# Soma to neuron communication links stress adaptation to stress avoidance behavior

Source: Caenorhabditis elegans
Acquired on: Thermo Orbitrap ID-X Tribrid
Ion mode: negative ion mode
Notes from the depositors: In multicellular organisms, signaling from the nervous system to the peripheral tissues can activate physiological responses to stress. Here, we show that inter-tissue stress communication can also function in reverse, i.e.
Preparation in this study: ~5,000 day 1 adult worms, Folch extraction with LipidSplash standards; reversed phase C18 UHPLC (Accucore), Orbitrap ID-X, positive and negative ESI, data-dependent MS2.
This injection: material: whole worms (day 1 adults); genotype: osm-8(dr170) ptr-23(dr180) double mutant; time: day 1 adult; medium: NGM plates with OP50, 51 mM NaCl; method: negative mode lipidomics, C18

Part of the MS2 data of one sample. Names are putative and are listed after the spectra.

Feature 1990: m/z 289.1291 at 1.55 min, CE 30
strong (>30%): 59.0136 [C2H3O2-]
medium (5-30%): 113.0614 [C6H9O2-] 183.8973 210.7861
Feature 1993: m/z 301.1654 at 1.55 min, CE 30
strong (>30%): 59.0139 [C2H3O2-]
medium (5-30%): 57.0345 [C3H5O-] 86.9610 87.0085 [C3H3O3-] 213.1511 287.9201
Feature 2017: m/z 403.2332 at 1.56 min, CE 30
strong (>30%): 59.0139 [C2H3O2-] 73.0297 [C3H5O2-] 87.0089 [C3H3O3-] 97.0653 [C6H9O-]
medium (5-30%): 101.9155 115.0396 [C5H7O3-] 162.1673
Feature 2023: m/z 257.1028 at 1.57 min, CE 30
strong (>30%): 83.0500 [C5H7O-] 257.1050 [C12H17O6- precursor]
medium (5-30%): 87.0092 [C3H3O3-] 97.0660 [C6H9O-] 153.0929 [C9H13O2-] 204.0653 219.1757
Feature 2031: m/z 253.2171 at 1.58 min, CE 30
strong (>30%): 209.1553 [C13H21O2- (C3H8 lost)] 253.2179 [C16H29O2- precursor]
medium (5-30%): 119.8763 171.0660 171.1035
Feature 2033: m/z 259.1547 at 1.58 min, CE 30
strong (>30%): 59.0139 [C2H3O2-] 87.0086 [C3H3O3-] 259.1559 [C13H23O5- precursor]
medium (5-30%): 108.9903 143.0721 [C7H11O3-]
Feature 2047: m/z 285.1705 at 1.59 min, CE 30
strong (>30%): 59.0139 [C2H3O2-] 87.0085 [C3H3O3-] 121.0297 [C7H5O2-] 185.7958 209.8265 285.1714 [C15H25O5- precursor]
Feature 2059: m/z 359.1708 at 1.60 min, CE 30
strong (>30%): 59.0139 [C2H3O2-]
medium (5-30%): 51.0197 51.9263 73.0296 [C3H5O2-] 87.0088 [C3H3O3-] 99.0459 [C5H7O2-] 103.9106 285.9242

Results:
1990 (289.1291): Ion formula C13H21O7-; adduct and structure open.
1993 (301.1654): Ion formula C15H25O6-; adduct and structure open.
2017 (403.2332): Ion formula C20H35O8-; adduct and structure open. Confidence 0.97.
2023 (257.1028): Ion formula C12H17O6-; adduct and structure open. Confidence 0.97.
2031 (253.2171): Ion formula C16H29O2-; adduct and structure open. May be an in-source fragment. Confidence 1.00.
2033 (259.1547): Ion formula C13H23O5-; adduct and structure open.
2047 (285.1705): Ion formula C15H25O5-; adduct and structure open.
2059 (359.1708): Ion formula C17H27O8-; adduct and structure open.
